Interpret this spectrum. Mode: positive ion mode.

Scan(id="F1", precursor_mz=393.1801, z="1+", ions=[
    (186.0912, 0.077, "C12H12NO+"),
    (212.0939, 0.092),
    (227.1176, 1.000, "C14H15N2O+"),
    (239.1178, 0.058, "C15H15N2O+"),
    (279.1489, 0.511, "C18H19N2O+"),
    (309.1231, 0.102, "C18H17N2O3+ (loss of C5H8O)"),
    (377.1490, 0.076, "C22H21N2O4+ (loss of CH4)"),
    (379.1645, 0.401, "C22H23N2O4+ (loss of CH2)"),
    (380.1721, 0.114, "C22H24N2O4+•"),
    (393.1807, 0.432, "C23H25N2O4+ precursor")
])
The ion is C23H25N2O4+. Confidence 0.99. RT 19.9 min.

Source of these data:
Organism or sample type: Mitragyna speciosa
MS platform: Q Exactive Plus
Sample metadata: strain: red vein; material: leaf; method: positive mode, Q Exactive Plus
Data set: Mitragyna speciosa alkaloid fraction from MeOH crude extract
